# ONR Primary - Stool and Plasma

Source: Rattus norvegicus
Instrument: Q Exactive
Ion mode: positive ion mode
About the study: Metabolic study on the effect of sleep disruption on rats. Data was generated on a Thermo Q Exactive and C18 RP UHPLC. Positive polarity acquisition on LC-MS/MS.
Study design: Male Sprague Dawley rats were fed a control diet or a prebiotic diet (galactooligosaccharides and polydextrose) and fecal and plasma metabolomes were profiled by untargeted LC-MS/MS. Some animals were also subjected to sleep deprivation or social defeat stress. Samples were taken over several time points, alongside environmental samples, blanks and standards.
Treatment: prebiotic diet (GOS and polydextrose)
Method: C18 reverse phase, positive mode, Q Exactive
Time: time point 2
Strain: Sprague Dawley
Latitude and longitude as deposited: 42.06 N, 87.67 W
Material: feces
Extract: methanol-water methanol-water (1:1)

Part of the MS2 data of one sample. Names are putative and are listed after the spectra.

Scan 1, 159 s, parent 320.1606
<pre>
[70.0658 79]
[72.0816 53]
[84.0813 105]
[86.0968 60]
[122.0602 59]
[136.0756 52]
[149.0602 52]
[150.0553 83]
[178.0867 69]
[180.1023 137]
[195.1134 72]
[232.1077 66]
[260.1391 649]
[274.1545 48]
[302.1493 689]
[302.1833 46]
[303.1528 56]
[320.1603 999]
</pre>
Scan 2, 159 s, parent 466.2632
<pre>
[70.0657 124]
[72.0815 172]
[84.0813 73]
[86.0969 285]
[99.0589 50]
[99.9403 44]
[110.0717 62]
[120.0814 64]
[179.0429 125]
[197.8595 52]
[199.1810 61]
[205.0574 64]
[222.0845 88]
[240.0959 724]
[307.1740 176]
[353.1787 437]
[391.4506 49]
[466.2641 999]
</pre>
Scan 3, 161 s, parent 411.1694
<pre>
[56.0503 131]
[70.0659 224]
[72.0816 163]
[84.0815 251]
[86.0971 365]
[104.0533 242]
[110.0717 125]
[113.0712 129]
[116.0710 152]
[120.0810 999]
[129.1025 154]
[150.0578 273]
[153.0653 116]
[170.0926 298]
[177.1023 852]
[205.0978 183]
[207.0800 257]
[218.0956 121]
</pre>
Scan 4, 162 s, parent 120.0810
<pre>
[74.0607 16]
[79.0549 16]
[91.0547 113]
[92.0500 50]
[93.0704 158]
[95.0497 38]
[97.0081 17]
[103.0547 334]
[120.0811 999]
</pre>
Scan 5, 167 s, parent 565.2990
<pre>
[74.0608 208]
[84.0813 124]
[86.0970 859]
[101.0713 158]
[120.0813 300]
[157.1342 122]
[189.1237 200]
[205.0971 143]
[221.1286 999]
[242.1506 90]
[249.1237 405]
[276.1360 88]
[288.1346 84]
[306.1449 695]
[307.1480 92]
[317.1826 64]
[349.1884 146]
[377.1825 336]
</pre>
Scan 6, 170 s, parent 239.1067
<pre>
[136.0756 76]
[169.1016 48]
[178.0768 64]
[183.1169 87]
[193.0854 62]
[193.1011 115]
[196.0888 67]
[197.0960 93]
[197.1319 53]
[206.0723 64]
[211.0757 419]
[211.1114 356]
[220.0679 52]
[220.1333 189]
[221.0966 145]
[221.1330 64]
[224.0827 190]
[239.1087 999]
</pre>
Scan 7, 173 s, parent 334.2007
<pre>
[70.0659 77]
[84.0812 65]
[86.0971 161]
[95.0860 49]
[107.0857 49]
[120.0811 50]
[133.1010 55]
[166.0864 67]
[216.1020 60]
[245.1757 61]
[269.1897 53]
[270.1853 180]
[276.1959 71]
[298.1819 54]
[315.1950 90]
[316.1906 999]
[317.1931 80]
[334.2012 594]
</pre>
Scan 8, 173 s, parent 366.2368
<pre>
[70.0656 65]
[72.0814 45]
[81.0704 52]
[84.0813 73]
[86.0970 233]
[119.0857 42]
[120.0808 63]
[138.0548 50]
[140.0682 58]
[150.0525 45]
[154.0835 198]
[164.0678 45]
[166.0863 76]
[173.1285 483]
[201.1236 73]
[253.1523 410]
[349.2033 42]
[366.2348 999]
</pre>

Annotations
1 (320.1606): Likely formula C16H21N3O4 ([M+H]+, ion C16H22N3O4+). Confidence 0.70.
Assigned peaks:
- m/z 70.0658 C4H8N+
- m/z 72.0816 C4H10N+
- m/z 84.0813 C5H10N+
- m/z 86.0968 C5H12N+
- m/z 122.0602 C7H8NO+
- m/z 136.0756 C8H10NO+
- m/z 149.0602 C9H9O2+
- m/z 150.0553 C8H8NO2+
- m/z 178.0867 C10H12NO2+
- m/z 180.1023 C10H14NO2+
- m/z 195.1134 C10H15N2O2+
- m/z 232.1077 C12H14N3O2+
- m/z 260.1391 C14H18N3O2+
- m/z 274.1545 C15H20N3O2+
- m/z 302.1493 C16H20N3O3+
- m/z 320.1603 precursor
2 (466.2632): Likely formula C20H37N5O6 ([M+Na]+, ion C20H37N5NaO6+). Another ion of the same compound would help confirm this.
Assigned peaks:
- m/z 70.0657 C4H8N+
- m/z 72.0815 C4H10N+
- m/z 84.0813 C5H10N+
- m/z 86.0969 C5H12N+
- m/z 110.0717 C5H8N3+
- m/z 120.0814 C8H10N+
- m/z 179.0429 C6H8N2NaO3+
- m/z 199.1810 C11H23N2O+
- m/z 205.0574 C5H9N4O5+
- m/z 240.0959 C8H15N3NaO4+
- m/z 307.1740 C13H24N4NaO3+
- m/z 466.2641 precursor
3 (411.1694): Likely formula C18H26N4O5S ([M+H]+, ion C18H27N4O5S+). Confidence 0.96.
Assigned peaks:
- m/z 56.0503 C3H6N+
- m/z 70.0659 C4H8N+
- m/z 72.0816 C4H10N+
- m/z 84.0815 C5H10N+
- m/z 86.0971 C5H12N+
- m/z 104.0533 C4H10NS+
- m/z 110.0717 C5H8N3+
- m/z 113.0712 C5H9N2O+
- m/z 116.0710 C5H10NO2+
- m/z 120.0810 C8H10N+
- m/z 129.1025 C6H13N2O+
- m/z 150.0578 C5H12NO2S+
- m/z 153.0653 C7H9N2O2+
- m/z 170.0926 C7H12N3O2+
- m/z 177.1023 C10H13N2O+
- m/z 205.0978 C11H13N2O2+
- m/z 218.0956 C8H16N3O2S+
4 (120.0810): Composition C8H10N+; not identified further. Confidence 1.00. May be an in-source fragment of 3.
Assigned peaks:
- m/z 79.0549 C6H7+
- m/z 91.0547 C7H7+
- m/z 92.0500 C6H6N+
- m/z 93.0704 C7H9+
- m/z 103.0547 C8H7+
- m/z 120.0811 precursor
5 (565.2990): Likely formula C26H40N6O8 ([M+H]+, ion C26H41N6O8+). Likely class: Polypeptides. Confidence 0.93.
Assigned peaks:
- m/z 74.0608 C3H8NO+
- m/z 84.0813 C5H10N+
- m/z 86.0970 C5H12N+
- m/z 101.0713 C4H9N2O+
- m/z 120.0813 C8H10N+
- m/z 157.1342 C8H17N2O+
- m/z 189.1237 C8H17N2O3+
- m/z 205.0971 C11H13N2O2+
- m/z 221.1286 C12H17N2O2+
- m/z 242.1506 C11H20N3O3+
- m/z 249.1237 C13H17N2O3+
- m/z 288.1346 C15H18N3O3+
- m/z 306.1449 C15H20N3O4+
- m/z 317.1826 C13H25N4O5+
- m/z 349.1884 C17H25N4O4+
- m/z 377.1825 C18H25N4O5+
6 (239.1067): Unknown.
7 (334.2007): Likely formula C19H27NO4 ([M+H]+, ion C19H28NO4+). Confidence 0.82.
Assigned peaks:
- m/z 70.0659 C4H8N+
- m/z 84.0812 C5H10N+
- m/z 86.0971 C5H12N+
- m/z 95.0860 C7H11+
- m/z 107.0857 C8H11+
- m/z 120.0811 C8H10N+
- m/z 133.1010 C10H13+
- m/z 166.0864 C9H12NO2+
- m/z 216.1020 C13H14NO2+
- m/z 245.1757 C13H25O4+
- m/z 270.1853 C18H24NO+
- m/z 276.1959 C17H26NO2+
- m/z 316.1906 C19H26NO3+
- m/z 334.2012 precursor
8 (366.2368): Likely formula C17H33N3O4 ([M+Na]+, ion C17H33N3NaO4+). Confidence 0.93.
Assigned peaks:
- m/z 70.0656 C4H8N+
- m/z 72.0814 C4H10N+
- m/z 81.0704 C6H9+
- m/z 84.0813 C5H10N+
- m/z 86.0970 C5H12N+
- m/z 119.0857 C9H11+
- m/z 120.0808 C8H10N+
- m/z 138.0548 C7H8NO2+
- m/z 140.0682 C5H11NNaO2+
- m/z 150.0525 C6H9NNaO2+
- m/z 154.0835 C6H13NNaO2+
- m/z 166.0863 C9H12NO2+
- m/z 173.1285 C8H17N2O2+
- m/z 201.1236 C9H17N2O3+
- m/z 253.1523 C11H22N2NaO3+
- m/z 366.2348 precursor
